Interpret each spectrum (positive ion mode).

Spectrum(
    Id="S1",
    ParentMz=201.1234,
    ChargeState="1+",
    data=[(140.1070, 1.000, "C8H14NO+ (CH3NO2 lost)"), (95.0860, 0.468, "C7H11+ (C2H6N2O3 lost)"), (158.1176, 0.302, "C8H16NO2+ (HNCO lost)"), (123.0806, 0.232, "C8H11O+ (CH6N2O2 lost)"), (97.1016, 0.191, "C7H13+ (C2H4N2O3 lost)"), (131.9743, 0.137), (141.1103, 0.098), (56.0503, 0.061, "C3H6N+ (C6H11NO3 lost)"), (159.9693, 0.055), (55.0551, 0.052, "C4H7+ (C5H10N2O3 lost)")]
)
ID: Composition C9H17N2O3+; not identified further. (p = 1.00). RT = 126 s

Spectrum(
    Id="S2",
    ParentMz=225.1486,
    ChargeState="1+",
    data=[(111.0807, 1.000, "C7H11O+ (C6H10O2 lost)"), (181.0497, 0.483), (203.0591, 0.429), (113.0600, 0.402, "C6H9O2+ (C7H12O lost)"), (207.1381, 0.352, "C13H19O2+ (H2O lost)"), (90.9772, 0.308), (93.0704, 0.295, "C7H9+ (C6H12O3 lost)"), (139.0754, 0.293, "C8H11O2+ (C5H10O lost)"), (149.0962, 0.269, "C10H13O+ (C3H8O2 lost)"), (95.0497, 0.241, "C6H7O+ (C7H14O2 lost)")]
)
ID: Likely formula C13H20O3 ([M+H]+, ion C13H21O3+). (p = 0.93). RT = 127 s

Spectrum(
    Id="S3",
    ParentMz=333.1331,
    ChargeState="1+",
    data=[(167.0702, 1.000, "C9H11O3+ (C9H10O3 lost)"), (137.0597, 0.884, "C8H9O2+ (C10H12O4 lost)"), (168.0736, 0.102), (138.0630, 0.085), (74.0971, 0.034)]
)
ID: Composition C18H21O6+; not identified further. (p = 1.00). RT = 131 s

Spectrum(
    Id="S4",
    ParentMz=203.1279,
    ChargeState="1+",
    data=[(123.0806, 1.000, "C8H11O+ (C2H8O3 lost)"), (83.0861, 0.918, "C6H11+ (C4H8O4 lost)"), (151.0754, 0.883, "C9H11O2+ (CH8O2 lost)"), (55.0550, 0.478, "C4H7+ (C6H12O4 lost)"), (169.0860, 0.390, "C9H13O3+ (CH6O lost)"), (203.1277, 0.380, "C10H19O4+ precursor"), (81.0705, 0.337, "C6H9+ (C4H10O4 lost)"), (111.0807, 0.333, "C7H11O+ (C3H8O3 lost)"), (109.0651, 0.332, "C7H9O+ (C3H10O3 lost)"), (141.0911, 0.325, "C8H13O2+ (C2H6O2 lost)")]
)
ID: Composition C10H19O4+; not identified further. (p = 0.98). RT = 132 s

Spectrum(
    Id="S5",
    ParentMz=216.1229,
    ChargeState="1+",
    data=[(181.0859, 1.000, "C10H13O3+ (H2O + NH3 lost)"), (198.1489, 0.291), (199.0965, 0.203, "C10H15O4+ (NH3 lost)"), (86.0606, 0.175), (163.0753, 0.160, "C10H11O2+ (2 H2O + NH3 lost)"), (95.0496, 0.160, "C6H7O+ (C4H11NO3 lost)"), (99.0445, 0.124, "C5H7O2+ (C5H11NO2 lost)"), (182.0894, 0.124), (135.0805, 0.120, "C9H11O+ (CH7NO3 lost)"), (87.0445, 0.094, "C4H7O2+ (C6H11NO2 lost)")]
)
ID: Composition C10H18NO4+; not identified further. (p = 1.00). RT = 133 s

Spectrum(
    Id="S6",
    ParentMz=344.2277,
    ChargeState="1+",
    data=[(89.0602, 1.000, "C4H9O2+ from *CCOCCO"), (133.0860, 0.585, "C6H13O3+ from *CCOCCOCCO"), (327.2011, 0.202, "C14H31O8+ (NH3 lost)"), (177.1121, 0.113, "C8H17O4+ from *CCOCCOCCOCCO"), (90.0635, 0.049), (134.0892, 0.041), (328.2046, 0.035)]
)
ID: C14H30O8, seen as [M+NH4]+; assigned to heptaethylene glycol, OCCOCCOCCOCCOCCOCCOCCO. Class: Organooxygen compounds. (p = 0.96). RT = 133 s.
Chance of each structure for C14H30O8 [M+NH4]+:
heptaethylene glycol, OCCOCCOCCOCCOCCOCCOCCO (96%)
other (4%)

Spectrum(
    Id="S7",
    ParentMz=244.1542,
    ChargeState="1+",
    data=[(99.0445, 1.000, "C5H7O2+ (C7H15NO2 lost)"), (211.1328, 0.694), (95.0496, 0.673, "C6H7O+ (C6H15NO3 lost)"), (153.0910, 0.569, "C9H13O2+ (C3H9NO2 lost)"), (135.0805, 0.531, "C9H11O+ (C3H11NO3 lost)"), (169.1223, 0.500, "C10H17O2+ (C2H5NO2 lost)"), (109.0651, 0.463, "C7H9O+ (C5H13NO3 lost)"), (193.1224, 0.415), (151.1118, 0.282, "C10H15O+ (C2H7NO3 lost)"), (175.1118, 0.274)]
)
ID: Composition C12H22NO4+; not identified further. (p = 0.99). RT = 133 s

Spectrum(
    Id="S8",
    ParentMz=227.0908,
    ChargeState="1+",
    data=[(99.0445, 1.000, "C5H7O2+ (C6H8O3 lost)"), (95.0496, 0.593, "C6H7O+ (C5H8O4 lost)"), (167.0703, 0.549, "C9H11O3+ (C2H4O2 lost)"), (135.0805, 0.486, "C9H11O+ (C2H4O4 lost)"), (109.0651, 0.312, "C7H9O+ (C4H6O4 lost)"), (178.0623, 0.302, "C10H10O3+•"), (169.1223, 0.293), (153.0910, 0.242, "C9H13O2+ (C2H2O3 lost)"), (209.0808, 0.225, "C11H13O4+ (H2O lost)"), (227.0898, 0.180, "C11H15O5+ precursor")]
)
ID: Likely formula C11H14O5 ([M+H]+, ion C11H15O5+). (p = 0.90). RT = 134 s

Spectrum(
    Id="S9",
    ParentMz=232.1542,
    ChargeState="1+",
    data=[(139.0753, 1.000, "C8H11O2+ (C3H11NO2 lost)"), (111.0807, 0.599, "C7H11O+ (C4H11NO3 lost)"), (172.1333, 0.262, "C9H18NO2+ (C2H4O2 lost)"), (232.1542, 0.229, "C11H22NO4+ precursor"), (179.1067, 0.206, "C11H15O2+ (2 H2O + NH3 lost)"), (157.0859, 0.193, "C8H13O3+ (C3H9NO lost)"), (169.0857, 0.148, "C9H13O3+ (C2H9NO lost)"), (137.0960, 0.144, "C9H13O+ (C2H9NO3 lost)"), (123.0806, 0.136, "C8H11O+ (C3H11NO3 lost)"), (151.0754, 0.126, "C9H11O2+ (C2H11NO2 lost)")]
)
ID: Composition C11H22NO4+; not identified further. (p = 1.00). RT = 134 s

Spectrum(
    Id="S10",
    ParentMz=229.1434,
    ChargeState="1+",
    data=[(99.0445, 1.000, "C5H7O2+ (C7H14O2 lost)"), (95.0496, 0.504, "C6H7O+ (C6H14O3 lost)"), (135.0805, 0.436, "C9H11O+ (C3H10O3 lost)"), (109.0651, 0.264, "C7H9O+ (C5H12O3 lost)"), (169.1222, 0.258, "C10H17O2+ (C2H4O2 lost)"), (153.0909, 0.241, "C9H13O2+ (C3H8O2 lost)"), (151.1118, 0.136, "C10H15O+ (C2H6O3 lost)"), (133.1013, 0.127, "C10H13+ (C2H8O4 lost)"), (175.1116, 0.120, "C12H15O+ (3 H2O lost)"), (93.0704, 0.104, "C7H9+ (C5H12O4 lost)")]
)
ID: Likely formula C12H20O4 ([M+H]+, ion C12H21O4+). (p = 0.95). RT = 134 s

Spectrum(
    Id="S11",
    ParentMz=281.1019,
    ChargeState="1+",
    data=[(127.0392, 1.000, "C6H7O3+ (C8H10O3 lost)"), (69.0342, 0.715, "C4H5O+"), (263.0913, 0.605, "C14H15O5+ (H2O lost)"), (241.0156, 0.590), (259.0262, 0.559), (81.0341, 0.399, "C5H5O+"), (159.0804, 0.329, "C11H11O+ (C3H6O5 lost)"), (221.0808, 0.271, "C12H13O4+ (C2H4O2 lost)"), (131.0857, 0.209, "C10H11+ (C4H6O6 lost)"), (187.0752, 0.194, "C12H11O2+ (C2H6O4 lost)")]
)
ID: Composition C14H17O6+; not identified further. (p = 0.94). RT = 134 s

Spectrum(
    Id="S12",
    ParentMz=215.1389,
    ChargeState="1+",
    data=[(155.1066, 1.000, "C9H15O2+ (CH4N2O lost)"), (215.1390, 0.952, "C10H19N2O3+ precursor"), (61.0404, 0.233), (95.0860, 0.202, "C7H11+ (C3H8N2O3 lost)"), (85.0402, 0.166, "C3H5N2O+ (C7H14O2 lost)"), (109.1015, 0.148, "C8H13+ (C2H6N2O3 lost)"), (154.1226, 0.123, "C9H16NO+ (CH3NO2 lost)"), (156.1099, 0.096), (111.0807, 0.088, "C7H11O+ (C3H8N2O2 lost)"), (181.0860, 0.081)]
)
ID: Likely formula C10H18N2O3 ([M+H]+, ion C10H19N2O3+). (p = 0.91). RT = 135 s

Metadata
Organism or sample type: Homo sapiens
Acquired on: Q Exactive
Study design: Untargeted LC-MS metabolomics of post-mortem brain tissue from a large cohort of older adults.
Run details: material: brain tissue
Dataset: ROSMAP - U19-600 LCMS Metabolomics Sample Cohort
Tags: brain
Repository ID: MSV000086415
